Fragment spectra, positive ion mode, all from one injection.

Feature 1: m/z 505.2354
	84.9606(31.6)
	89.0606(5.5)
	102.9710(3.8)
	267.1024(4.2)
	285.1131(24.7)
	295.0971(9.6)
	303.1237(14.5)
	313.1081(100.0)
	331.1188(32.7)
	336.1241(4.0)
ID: Unassigned. It comes off at 184 s.

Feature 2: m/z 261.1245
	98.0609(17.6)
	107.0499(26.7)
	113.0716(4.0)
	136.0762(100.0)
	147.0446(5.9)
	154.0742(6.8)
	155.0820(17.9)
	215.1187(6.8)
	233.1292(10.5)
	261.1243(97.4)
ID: [M+H]+ of C14H16N2O3. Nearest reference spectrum cyclo(tyrosyl-prolyl), O=C1C(Cc2ccc(O)cc2)N=C(O)C2CCCN12; the fit is partial, so an isomer is as likely. It comes off at 184 s.
Fragment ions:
98.0609 C5H8NO+ (loss of C9H9NO2)
107.0499 C7H7O+ (loss of C7H10N2O2)
113.0716 C5H9N2O+ (loss of C9H8O2)
136.0762 C8H10NO+ (loss of C6H7NO2)
147.0446 C9H7O2+ (loss of C5H10N2O)
155.0820 C7H11N2O2+ (loss of C7H6O)
233.1292 C13H17N2O2+ (loss of CO)
261.1243 C14H17N2O3+ (precursor)

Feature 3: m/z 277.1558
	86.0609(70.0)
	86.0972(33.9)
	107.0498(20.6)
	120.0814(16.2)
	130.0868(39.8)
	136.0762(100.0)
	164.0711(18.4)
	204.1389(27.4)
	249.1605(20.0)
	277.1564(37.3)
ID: C15H21N2O3+; most likely C15H20N2O3 as [M+H]+. No structure assigned. (p = 0.76). It comes off at 187 s.
Fragment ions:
86.0609 C4H8NO+ (loss of C11H13NO2)
86.0972 C5H12N+ (loss of C10H9NO3)
107.0498 C7H7O+ (loss of C8H14N2O2)
120.0814 C8H10N+ (loss of C7H11NO3)
130.0868 C6H12NO2+ (loss of C9H9NO)
136.0762 C8H10NO+ (loss of C7H11NO2)
164.0711 C9H10NO2+ (loss of C6H11NO)
204.1389 C13H18NO+ (loss of C2H3NO2)
249.1605 C14H21N2O2+ (loss of CO)
277.1564 C15H21N2O3+ (precursor)

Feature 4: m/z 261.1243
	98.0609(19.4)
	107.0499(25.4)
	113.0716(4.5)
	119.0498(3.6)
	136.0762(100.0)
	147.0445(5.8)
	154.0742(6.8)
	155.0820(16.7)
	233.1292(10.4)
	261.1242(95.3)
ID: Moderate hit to cyclo(tyrosyl-prolyl), O=C1C(Cc2ccc(O)cc2)N=C(O)C2CCCN12; C14H16N2O3 as [M+H]+. The formula is firmer than the structure. It comes off at 191 s.
Fragment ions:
98.0609 C5H8NO+ (loss of C9H9NO2)
107.0499 C7H7O+ (loss of C7H10N2O2)
113.0716 C5H9N2O+ (loss of C9H8O2)
119.0498 C8H7O+ (loss of C6H10N2O2)
136.0762 C8H10NO+ (loss of C6H7NO2)
147.0445 C9H7O2+ (loss of C5H10N2O)
155.0820 C7H11N2O2+ (loss of C7H6O)
233.1292 C13H17N2O2+ (loss of CO)
261.1242 C14H17N2O3+ (precursor)

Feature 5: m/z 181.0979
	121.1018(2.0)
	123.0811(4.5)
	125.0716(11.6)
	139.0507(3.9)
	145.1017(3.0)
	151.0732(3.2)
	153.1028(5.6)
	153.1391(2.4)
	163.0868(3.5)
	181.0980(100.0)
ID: The ion is C9H13N2O2+. (p = 0.95). It comes off at 190 s.
Fragment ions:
123.0811 C8H11O+ (loss of CH2N2O)
125.0716 C6H9N2O+ (loss of C3H4O)
139.0507 C6H7N2O2+ (loss of C3H6)
153.1028 C8H13N2O+ (loss of CO)
163.0868 C9H11N2O+ (loss of H2O)
181.0980 C9H13N2O2+ (precursor)

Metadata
Listed for the study as a whole: Epicoccum, Bacillus
MS platform: Q Exactive
Preparation in this study: Crude extracts of 1 L cultures grown for 1 week; analysed on a Q Exactive mass spectrometer.
Time: 1 week
Material: crude extract of culture
Data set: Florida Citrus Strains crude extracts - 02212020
Keywords: citrus
